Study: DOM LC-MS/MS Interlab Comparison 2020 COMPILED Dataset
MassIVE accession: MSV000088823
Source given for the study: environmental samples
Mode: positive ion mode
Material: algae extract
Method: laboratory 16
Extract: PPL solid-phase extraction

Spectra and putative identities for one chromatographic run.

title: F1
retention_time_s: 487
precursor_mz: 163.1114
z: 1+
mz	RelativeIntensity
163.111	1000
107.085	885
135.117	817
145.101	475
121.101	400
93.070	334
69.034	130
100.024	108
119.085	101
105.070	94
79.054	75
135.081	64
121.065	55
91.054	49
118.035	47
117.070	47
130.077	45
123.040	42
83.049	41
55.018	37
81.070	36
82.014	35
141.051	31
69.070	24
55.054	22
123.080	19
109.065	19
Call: Ion formula C11H15O+; adduct and structure open. Estimated probability 1.00.
Peaks:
163.111 C11H15O+ precursor
145.101 C11H13+
135.117 C10H15+
135.081 C9H11O+
121.101 C9H13+
121.065 C8H9O+
119.085 C9H11+
117.070 C9H9+
107.085 C8H11+
105.070 C8H9+
93.070 C7H9+
91.054 C7H7+
83.049 C5H7O+
81.070 C6H9+
79.054 C6H7+
69.034 C4H5O+
55.018 C3H3O+

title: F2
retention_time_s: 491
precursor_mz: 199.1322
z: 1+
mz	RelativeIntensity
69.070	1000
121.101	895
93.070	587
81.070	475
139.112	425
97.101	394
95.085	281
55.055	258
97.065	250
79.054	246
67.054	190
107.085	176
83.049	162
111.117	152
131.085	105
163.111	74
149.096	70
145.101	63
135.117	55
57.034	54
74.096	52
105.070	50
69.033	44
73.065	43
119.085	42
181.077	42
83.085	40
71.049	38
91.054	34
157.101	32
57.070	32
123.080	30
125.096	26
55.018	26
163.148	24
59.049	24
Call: Ion formula C11H19O3+; adduct and structure open. Estimated probability 1.00.
Peaks:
163.111 C11H15O+
149.096 C10H13O+
145.101 C11H13+
139.112 C9H15O+
135.117 C10H15+
131.085 C10H11+
121.101 C9H13+
119.085 C9H11+
111.117 C8H15+
107.085 C8H11+
105.070 C8H9+
97.101 C7H13+
97.065 C6H9O+
95.085 C7H11+
93.070 C7H9+
83.085 C6H11+
83.049 C5H7O+
81.070 C6H9+
79.054 C6H7+
73.065 C4H9O+
69.070 C5H9+
69.033 C4H5O+
67.054 C5H7+
57.034 C3H5O+
55.055 C4H7+

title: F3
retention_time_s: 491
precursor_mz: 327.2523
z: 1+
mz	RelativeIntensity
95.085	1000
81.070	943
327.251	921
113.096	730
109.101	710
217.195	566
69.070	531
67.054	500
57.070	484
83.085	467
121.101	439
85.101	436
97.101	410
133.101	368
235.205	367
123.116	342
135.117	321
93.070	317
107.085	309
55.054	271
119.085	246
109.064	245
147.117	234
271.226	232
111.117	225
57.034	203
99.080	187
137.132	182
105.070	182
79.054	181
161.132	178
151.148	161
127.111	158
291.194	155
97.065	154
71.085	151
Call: Ion formula C19H35O4+; adduct and structure open. Estimated probability 0.99.
Peaks:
327.251 C19H35O4+ precursor
271.226 C16H31O3+
235.205 C16H27O+
217.195 C16H25+
161.132 C12H17+
151.148 C11H19+
147.117 C11H15+
137.132 C10H17+
135.117 C10H15+
133.101 C10H13+
127.111 C8H15O+
123.116 C9H15+
121.101 C9H13+
119.085 C9H11+
113.096 C7H13O+
111.117 C8H15+
109.101 C8H13+
109.064 C7H9O+
107.085 C8H11+
105.070 C8H9+
99.080 C6H11O+
97.101 C7H13+
97.065 C6H9O+
95.085 C7H11+
93.070 C7H9+
85.101 C6H13+
83.085 C6H11+
81.070 C6H9+
79.054 C6H7+
71.085 C5H11+
69.070 C5H9+
67.054 C5H7+
57.070 C4H9+
57.034 C3H5O+
55.054 C4H7+

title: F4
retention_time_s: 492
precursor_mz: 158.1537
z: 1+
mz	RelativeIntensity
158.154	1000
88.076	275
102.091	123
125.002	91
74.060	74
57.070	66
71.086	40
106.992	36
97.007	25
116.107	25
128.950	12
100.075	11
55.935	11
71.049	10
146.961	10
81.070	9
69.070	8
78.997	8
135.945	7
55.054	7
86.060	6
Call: Ion C9H20NO+, likely [M+H]+ of C9H19NO; structure open. Estimated probability 0.99.
Structure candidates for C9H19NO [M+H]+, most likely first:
Nonanamide, CCCCCCCCC(N)=O, p=32%
none of these, p=68%
Peaks:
158.154 C9H20NO+ precursor
116.107 C6H14NO+
102.091 C5H12NO+
100.075 C5H10NO+
88.076 C4H10NO+
74.060 C3H8NO+
71.086 C5H11+
57.070 C4H9+

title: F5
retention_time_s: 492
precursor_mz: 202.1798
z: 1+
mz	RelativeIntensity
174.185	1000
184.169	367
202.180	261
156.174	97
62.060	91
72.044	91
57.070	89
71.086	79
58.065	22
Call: Ion C11H24NO2+, likely [M+H]+ of C11H23NO2; structure open. Class: Carboxylic acids and derivatives. Estimated probability 0.99.
Structure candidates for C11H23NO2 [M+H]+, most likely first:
CCCCCCCCN(C=O)CCO (in silico), p=19%
none of these, p=81%
Peaks:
202.180 C11H24NO2+ precursor
184.169 C11H22NO+
174.185 C10H24NO+
156.174 C10H22N+
72.044 C3H6NO+
71.086 C5H11+
62.060 C2H8NO+
57.070 C4H9+

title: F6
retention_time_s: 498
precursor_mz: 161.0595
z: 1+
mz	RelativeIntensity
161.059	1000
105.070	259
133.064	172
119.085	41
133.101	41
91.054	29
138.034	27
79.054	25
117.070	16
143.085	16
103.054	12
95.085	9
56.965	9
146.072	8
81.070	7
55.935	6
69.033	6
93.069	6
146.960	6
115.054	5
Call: Ion formula C10H9O2+; adduct and structure open. Estimated probability 1.00.
Structure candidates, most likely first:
2-Methoxycinnamic acid, COc1ccccc1C=CC(=O)O as [M+H-H2O]+, p=35%
6-Methylcoumarin, Cc1ccc2oc(=O)ccc2c1 as [M+H]+, p=3%
none of these, p=62%
Peaks:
161.059 C10H9O2+ precursor
133.064 C9H9O+
117.070 C9H9+
105.070 C8H9+
103.054 C8H7+
91.054 C7H7+
79.054 C6H7+

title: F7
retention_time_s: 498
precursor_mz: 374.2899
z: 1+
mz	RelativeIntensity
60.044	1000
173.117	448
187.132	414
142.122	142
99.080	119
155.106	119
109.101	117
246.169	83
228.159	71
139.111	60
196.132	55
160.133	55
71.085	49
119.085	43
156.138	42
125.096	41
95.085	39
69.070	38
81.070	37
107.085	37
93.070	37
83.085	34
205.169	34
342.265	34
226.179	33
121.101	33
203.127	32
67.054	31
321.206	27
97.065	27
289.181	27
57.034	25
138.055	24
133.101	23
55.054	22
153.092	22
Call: Best ion formula, uncertain: C20H40NO5+. Estimated probability 0.82.
Peaks:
246.169 C12H24NO4+
228.159 C12H22NO3+
196.132 C11H18NO2+
187.132 C10H19O3+
173.117 C9H17O3+
160.133 C8H18NO2+
156.138 C9H18NO+
155.106 C9H15O2+
142.122 C8H16NO+
139.111 C9H15O+
125.096 C8H13O+
119.085 C9H11+
109.101 C8H13+
99.080 C6H11O+
71.085 C5H11+
60.044 C2H6NO+

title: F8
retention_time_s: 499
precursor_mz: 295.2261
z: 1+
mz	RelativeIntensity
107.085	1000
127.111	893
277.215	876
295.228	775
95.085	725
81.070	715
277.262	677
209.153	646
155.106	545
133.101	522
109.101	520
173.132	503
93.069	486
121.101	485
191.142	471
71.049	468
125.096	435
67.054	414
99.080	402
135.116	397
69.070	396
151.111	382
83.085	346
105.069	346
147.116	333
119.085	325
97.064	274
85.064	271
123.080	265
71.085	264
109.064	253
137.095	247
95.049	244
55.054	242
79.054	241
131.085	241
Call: C18H30O3, [M+H]+: FA 18:3;O or an isomer (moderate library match).
Peaks:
295.228 C18H31O3+ precursor
277.215 C18H29O2+
151.111 C10H15O+
147.116 C11H15+
137.095 C9H13O+
135.116 C10H15+
133.101 C10H13+
131.085 C10H11+
125.096 C8H13O+
123.080 C8H11O+
121.101 C9H13+
119.085 C9H11+
109.101 C8H13+
107.085 C8H11+
105.069 C8H9+
99.080 C6H11O+
97.064 C6H9O+
95.085 C7H11+
95.049 C6H7O+
93.069 C7H9+
83.085 C6H11+
81.070 C6H9+
79.054 C6H7+
71.085 C5H11+
71.049 C4H7O+
69.070 C5H9+
67.054 C5H7+
55.054 C4H7+

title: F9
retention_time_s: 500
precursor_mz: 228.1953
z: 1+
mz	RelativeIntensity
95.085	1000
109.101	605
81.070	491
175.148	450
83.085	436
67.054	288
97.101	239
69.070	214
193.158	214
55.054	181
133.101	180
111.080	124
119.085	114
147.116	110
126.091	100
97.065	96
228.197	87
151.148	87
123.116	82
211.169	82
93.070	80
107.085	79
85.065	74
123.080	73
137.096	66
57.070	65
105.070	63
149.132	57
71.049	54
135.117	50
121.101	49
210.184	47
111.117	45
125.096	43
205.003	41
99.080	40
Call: Ion formula C13H26NO2+; adduct and structure open. Estimated probability 1.00.
Peaks:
228.197 C13H26NO2+ precursor
211.169 C13H23O2+
210.184 C13H24NO+
193.158 C13H21O+
175.148 C13H19+
151.148 C11H19+
149.132 C11H17+
147.116 C11H15+
135.117 C10H15+
133.101 C10H13+
126.091 C7H12NO+
125.096 C8H13O+
123.116 C9H15+
123.080 C8H11O+
121.101 C9H13+
119.085 C9H11+
111.117 C8H15+
111.080 C7H11O+
109.101 C8H13+
107.085 C8H11+
105.070 C8H9+
99.080 C6H11O+
97.101 C7H13+
97.065 C6H9O+
95.085 C7H11+
93.070 C7H9+
85.065 C5H9O+
83.085 C6H11+
81.070 C6H9+
71.049 C4H7O+
69.070 C5H9+
67.054 C5H7+
57.070 C4H9+
55.054 C4H7+

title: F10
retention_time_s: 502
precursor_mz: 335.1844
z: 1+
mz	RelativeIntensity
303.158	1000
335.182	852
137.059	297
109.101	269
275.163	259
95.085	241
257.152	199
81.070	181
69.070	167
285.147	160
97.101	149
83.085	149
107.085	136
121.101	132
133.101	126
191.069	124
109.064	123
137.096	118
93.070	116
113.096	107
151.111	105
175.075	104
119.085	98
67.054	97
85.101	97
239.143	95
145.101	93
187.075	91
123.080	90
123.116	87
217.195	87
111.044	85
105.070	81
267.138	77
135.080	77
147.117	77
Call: Unknown.

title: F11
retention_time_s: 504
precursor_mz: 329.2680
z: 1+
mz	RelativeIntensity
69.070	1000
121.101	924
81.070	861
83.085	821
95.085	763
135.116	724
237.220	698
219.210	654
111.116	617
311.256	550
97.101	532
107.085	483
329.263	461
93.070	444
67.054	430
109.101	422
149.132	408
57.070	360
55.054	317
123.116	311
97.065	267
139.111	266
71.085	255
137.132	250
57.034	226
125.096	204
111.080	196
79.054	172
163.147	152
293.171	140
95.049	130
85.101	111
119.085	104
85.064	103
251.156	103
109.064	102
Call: [M+H]+ of MG 16:1, C19H36O4. Estimated probability 0.98.
Peaks:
311.256 C19H35O3+
237.220 C16H29O+
219.210 C16H27+
163.147 C12H19+
149.132 C11H17+
139.111 C9H15O+
137.132 C10H17+
135.116 C10H15+
125.096 C8H13O+
123.116 C9H15+
121.101 C9H13+
119.085 C9H11+
111.116 C8H15+
111.080 C7H11O+
109.101 C8H13+
109.064 C7H9O+
107.085 C8H11+
97.101 C7H13+
97.065 C6H9O+
95.085 C7H11+
95.049 C6H7O+
93.070 C7H9+
85.101 C6H13+
85.064 C5H9O+
83.085 C6H11+
81.070 C6H9+
79.054 C6H7+
71.085 C5H11+
69.070 C5H9+
67.054 C5H7+
57.070 C4H9+
57.034 C3H5O+
55.054 C4H7+

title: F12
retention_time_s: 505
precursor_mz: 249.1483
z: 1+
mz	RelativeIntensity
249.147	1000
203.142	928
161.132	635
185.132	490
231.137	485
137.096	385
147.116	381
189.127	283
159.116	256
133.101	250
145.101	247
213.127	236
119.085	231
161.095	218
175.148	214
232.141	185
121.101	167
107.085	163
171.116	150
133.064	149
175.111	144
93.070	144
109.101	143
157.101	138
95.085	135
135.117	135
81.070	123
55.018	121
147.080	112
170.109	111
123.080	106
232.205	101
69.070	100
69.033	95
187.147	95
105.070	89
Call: Ion formula C15H21O3+; adduct and structure open. Estimated probability 1.00.
Peaks:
249.147 C15H21O3+ precursor
231.137 C15H19O2+
213.127 C15H17O+
203.142 C14H19O+
189.127 C13H17O+
187.147 C14H19+
185.132 C14H17+
175.148 C13H19+
175.111 C12H15O+
171.116 C13H15+
170.109 C13H14+•
161.132 C12H17+
161.095 C11H13O+
159.116 C12H15+
157.101 C12H13+
147.116 C11H15+
147.080 C10H11O+
145.101 C11H13+
137.096 C9H13O+
135.117 C10H15+
133.101 C10H13+
133.064 C9H9O+
123.080 C8H11O+
121.101 C9H13+
119.085 C9H11+
109.101 C8H13+
107.085 C8H11+
105.070 C8H9+
95.085 C7H11+
93.070 C7H9+
81.070 C6H9+
69.070 C5H9+
69.033 C4H5O+
55.018 C3H3O+

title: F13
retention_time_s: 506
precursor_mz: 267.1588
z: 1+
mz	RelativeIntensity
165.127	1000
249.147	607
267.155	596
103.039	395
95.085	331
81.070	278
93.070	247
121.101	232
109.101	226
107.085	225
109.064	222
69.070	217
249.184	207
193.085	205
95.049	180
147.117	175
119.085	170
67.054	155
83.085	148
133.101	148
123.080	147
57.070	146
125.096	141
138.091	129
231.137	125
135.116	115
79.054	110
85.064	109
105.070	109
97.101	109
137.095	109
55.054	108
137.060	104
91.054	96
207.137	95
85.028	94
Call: Not annotated.

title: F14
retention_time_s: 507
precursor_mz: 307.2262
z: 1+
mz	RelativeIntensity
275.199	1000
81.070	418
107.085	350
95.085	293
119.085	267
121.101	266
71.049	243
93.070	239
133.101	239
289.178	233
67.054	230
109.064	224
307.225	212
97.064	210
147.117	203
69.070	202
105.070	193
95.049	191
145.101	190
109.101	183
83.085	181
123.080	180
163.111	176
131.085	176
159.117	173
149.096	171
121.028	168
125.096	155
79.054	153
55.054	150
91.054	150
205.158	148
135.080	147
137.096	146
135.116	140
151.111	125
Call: Ion formula C19H31O3+; adduct and structure open. Estimated probability 1.00.
Structure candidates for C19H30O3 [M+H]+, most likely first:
CCC=CCC1C(=O)C=CC1CCCCCCCC(=O)OC, p=10%
none of these, p=90%
Peaks:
307.225 C19H31O3+ precursor
275.199 C18H27O2+
205.158 C14H21O+
163.111 C11H15O+
159.117 C12H15+
151.111 C10H15O+
149.096 C10H13O+
147.117 C11H15+
145.101 C11H13+
137.096 C9H13O+
135.116 C10H15+
135.080 C9H11O+
133.101 C10H13+
131.085 C10H11+
125.096 C8H13O+
123.080 C8H11O+
121.101 C9H13+
121.028 C7H5O2+
119.085 C9H11+
109.101 C8H13+
109.064 C7H9O+
107.085 C8H11+
105.070 C8H9+
97.064 C6H9O+
95.085 C7H11+
95.049 C6H7O+
93.070 C7H9+
91.054 C7H7+
83.085 C6H11+
81.070 C6H9+
79.054 C6H7+
71.049 C4H7O+
69.070 C5H9+
67.054 C5H7+
55.054 C4H7+

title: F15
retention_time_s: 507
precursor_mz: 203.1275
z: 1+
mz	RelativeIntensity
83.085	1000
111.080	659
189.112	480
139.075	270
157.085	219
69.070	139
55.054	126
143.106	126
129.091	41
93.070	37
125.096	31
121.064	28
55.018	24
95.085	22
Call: Ion C10H19O4+, likely [M+H]+ of C10H18O4; structure open. Estimated probability 0.98.
Structure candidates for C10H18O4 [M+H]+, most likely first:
8-ethoxy-8-oxooctanoic acid, CCOC(=O)CCCCCCC(=O)O, p=18%
Dimethyl suberate, COC(=O)CCCCCCC(=O)OC, p=13%
Sebacic acid, O=C(O)CCCCCCCCC(=O)O, p=9%
COC(=O)CCCCCCCC(=O)O, p=8%
none of these, p=52%
Peaks:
189.112 C9H17O4+
157.085 C8H13O3+
143.106 C8H15O2+
139.075 C8H11O2+
129.091 C7H13O2+
111.080 C7H11O+
83.085 C6H11+
69.070 C5H9+
55.054 C4H7+

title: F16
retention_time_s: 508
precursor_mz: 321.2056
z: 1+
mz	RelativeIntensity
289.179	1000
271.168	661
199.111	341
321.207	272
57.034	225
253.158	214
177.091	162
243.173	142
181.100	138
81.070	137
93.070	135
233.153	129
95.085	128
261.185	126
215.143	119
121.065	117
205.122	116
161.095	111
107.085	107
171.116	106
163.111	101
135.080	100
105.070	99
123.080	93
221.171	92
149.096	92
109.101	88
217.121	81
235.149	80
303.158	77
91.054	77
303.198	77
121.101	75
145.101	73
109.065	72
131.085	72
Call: Ion C19H29O4+, likely [M+H]+ of C19H28O4; structure open. Estimated probability 0.84.
Peaks:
321.207 C19H29O4+ precursor
289.179 C18H25O3+
271.168 C18H23O2+
261.185 C17H25O2+
253.158 C18H21O+
243.173 C17H23O+
233.153 C15H21O2+
217.121 C14H17O2+
215.143 C15H19O+
205.122 C13H17O2+
177.091 C11H13O2+
171.116 C13H15+
163.111 C11H15O+
161.095 C11H13O+
149.096 C10H13O+
145.101 C11H13+
135.080 C9H11O+
131.085 C10H11+
123.080 C8H11O+
121.101 C9H13+
121.065 C8H9O+
109.101 C8H13+
109.065 C7H9O+
107.085 C8H11+
105.070 C8H9+
95.085 C7H11+
93.070 C7H9+
91.054 C7H7+
81.070 C6H9+
57.034 C3H5O+

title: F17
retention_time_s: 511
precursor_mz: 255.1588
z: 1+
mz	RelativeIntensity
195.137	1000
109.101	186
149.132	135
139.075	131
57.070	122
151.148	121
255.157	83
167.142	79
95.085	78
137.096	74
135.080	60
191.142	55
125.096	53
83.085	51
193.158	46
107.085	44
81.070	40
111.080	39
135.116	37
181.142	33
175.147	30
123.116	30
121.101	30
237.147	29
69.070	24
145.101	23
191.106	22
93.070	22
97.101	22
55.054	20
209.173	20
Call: Ion formula C14H23O4+; adduct and structure open. Estimated probability 0.99.
Peaks:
255.157 C14H23O4+ precursor
195.137 C12H19O2+
193.158 C13H21O+
191.142 C13H19O+
167.142 C11H19O+
151.148 C11H19+
149.132 C11H17+
139.075 C8H11O2+
137.096 C9H13O+
135.080 C9H11O+
125.096 C8H13O+
109.101 C8H13+
107.085 C8H11+
95.085 C7H11+
83.085 C6H11+
81.070 C6H9+
57.070 C4H9+

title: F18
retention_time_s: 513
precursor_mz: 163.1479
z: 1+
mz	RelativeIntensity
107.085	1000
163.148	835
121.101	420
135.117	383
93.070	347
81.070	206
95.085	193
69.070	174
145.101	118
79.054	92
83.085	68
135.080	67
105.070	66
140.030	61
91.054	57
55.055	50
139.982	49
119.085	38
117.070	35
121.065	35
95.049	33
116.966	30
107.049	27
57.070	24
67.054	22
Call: Ion formula C12H19+; adduct and structure open. Estimated probability 1.00.
Peaks:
163.148 C12H19+ precursor
135.117 C10H15+
121.101 C9H13+
107.085 C8H11+
105.070 C8H9+
95.085 C7H11+
93.070 C7H9+
91.054 C7H7+
83.085 C6H11+
81.070 C6H9+
79.054 C6H7+
69.070 C5H9+
55.055 C4H7+
